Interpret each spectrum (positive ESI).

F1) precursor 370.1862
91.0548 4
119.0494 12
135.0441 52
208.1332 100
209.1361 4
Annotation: Likely formula C18H27NO7 ([M+H]+, ion C18H28NO7+). (p = 0.99). CE 27.5.
Possible structures for C18H27NO7 [M+H]+ (probability): CCN(CC)C(=O)c1cccc(COC2OC(CO)C(O)C(O)C2O)c1 (in silico) 11% | none of these 89%

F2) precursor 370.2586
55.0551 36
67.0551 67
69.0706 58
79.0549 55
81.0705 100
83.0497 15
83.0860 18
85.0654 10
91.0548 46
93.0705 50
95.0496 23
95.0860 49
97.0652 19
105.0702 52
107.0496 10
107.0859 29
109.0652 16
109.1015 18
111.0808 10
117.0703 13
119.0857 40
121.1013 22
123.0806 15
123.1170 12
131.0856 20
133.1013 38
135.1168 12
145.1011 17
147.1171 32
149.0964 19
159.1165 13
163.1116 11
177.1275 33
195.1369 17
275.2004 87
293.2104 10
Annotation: Fragment formulas: 275.2004 C18H27O2+, 105.0702 C8H9+, 81.0705 C6H9+, 79.0549 C6H7+, 69.0706 C5H9+, 67.0551 C5H7+. Composition C20H36NO5+; not identified further. (p = 1.00). CE 27.5.

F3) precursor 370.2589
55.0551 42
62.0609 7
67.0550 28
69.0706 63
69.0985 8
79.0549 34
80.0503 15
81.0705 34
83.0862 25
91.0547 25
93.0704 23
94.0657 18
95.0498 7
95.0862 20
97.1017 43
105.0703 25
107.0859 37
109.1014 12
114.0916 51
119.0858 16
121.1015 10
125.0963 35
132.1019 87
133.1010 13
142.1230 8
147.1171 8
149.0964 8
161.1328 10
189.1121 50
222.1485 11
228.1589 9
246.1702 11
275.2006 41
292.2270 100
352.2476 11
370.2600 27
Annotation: Fragments: 292.2270 C18H30NO2+, 132.1019 C6H14NO2+. Composition C20H36NO5+; not identified further. (p = 0.99). CE 27.5.

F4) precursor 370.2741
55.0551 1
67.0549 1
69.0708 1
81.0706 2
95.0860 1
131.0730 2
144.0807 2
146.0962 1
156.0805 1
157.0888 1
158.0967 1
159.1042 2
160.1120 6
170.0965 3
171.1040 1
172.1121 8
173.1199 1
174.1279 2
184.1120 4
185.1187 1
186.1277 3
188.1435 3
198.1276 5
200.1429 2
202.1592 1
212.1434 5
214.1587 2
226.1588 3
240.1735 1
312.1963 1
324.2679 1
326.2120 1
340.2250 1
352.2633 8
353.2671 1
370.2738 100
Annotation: Composition C24H36NO2+; not identified further. (p = 0.99). CE 27.5.

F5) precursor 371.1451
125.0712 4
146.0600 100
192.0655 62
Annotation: Likely formula C16H19NO8 ([M+NH4]+, ion C16H23N2O8+). (p = 0.98). CE 27.5.
Possible structures for C16H19NO8 [M+NH4]+ (probability): O=C(O)Cc1cn(OC2OC(CO)C(O)C(O)C2O)c2ccccc12 4% | 2-oxindole-3-acetyl-glucose, O=C(CC1C(=O)Nc2ccccc21)OC1OC(CO)C(O)C(O)C1O 4% | O=C(O)Cc1c[nH]c2ccc(OC3OC(CO)C(O)C(O)C3O)cc12 (in silico) 3% | none of these 89%

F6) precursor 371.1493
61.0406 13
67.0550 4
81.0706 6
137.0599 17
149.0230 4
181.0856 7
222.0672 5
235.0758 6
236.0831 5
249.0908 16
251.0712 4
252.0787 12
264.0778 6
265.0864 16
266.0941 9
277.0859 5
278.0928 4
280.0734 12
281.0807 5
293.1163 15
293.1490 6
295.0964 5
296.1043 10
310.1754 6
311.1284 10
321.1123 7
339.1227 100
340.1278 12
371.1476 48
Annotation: Likely formula C21H22O6 ([M+H]+, ion C21H23O6+). (p = 0.78). CE 27.5.

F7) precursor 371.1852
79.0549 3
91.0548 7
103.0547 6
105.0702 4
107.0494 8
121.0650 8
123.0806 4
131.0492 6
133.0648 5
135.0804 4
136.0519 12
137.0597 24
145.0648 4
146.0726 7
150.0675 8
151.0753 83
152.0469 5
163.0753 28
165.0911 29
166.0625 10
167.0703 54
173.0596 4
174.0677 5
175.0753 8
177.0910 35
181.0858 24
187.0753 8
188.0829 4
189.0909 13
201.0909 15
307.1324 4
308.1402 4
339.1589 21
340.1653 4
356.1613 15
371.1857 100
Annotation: Composition C22H27O5+; not identified further. (p = 1.00). CE 27.5.

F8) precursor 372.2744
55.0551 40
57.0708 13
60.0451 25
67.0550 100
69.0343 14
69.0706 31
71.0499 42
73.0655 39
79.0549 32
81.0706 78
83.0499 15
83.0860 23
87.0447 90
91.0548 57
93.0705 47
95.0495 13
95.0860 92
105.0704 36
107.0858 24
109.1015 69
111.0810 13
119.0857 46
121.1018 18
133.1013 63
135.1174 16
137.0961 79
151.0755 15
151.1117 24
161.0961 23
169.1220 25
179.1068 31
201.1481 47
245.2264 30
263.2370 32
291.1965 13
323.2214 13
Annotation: Composition C20H38NO5+; not identified further. (p = 1.00). CE 27.5.

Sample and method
Organism listed for the study: Rostellularia procumbens
MS platform: Q Exactive
Title: Reference metabolome of Rostellularia procumbens, several tissues, redundant spectra removed
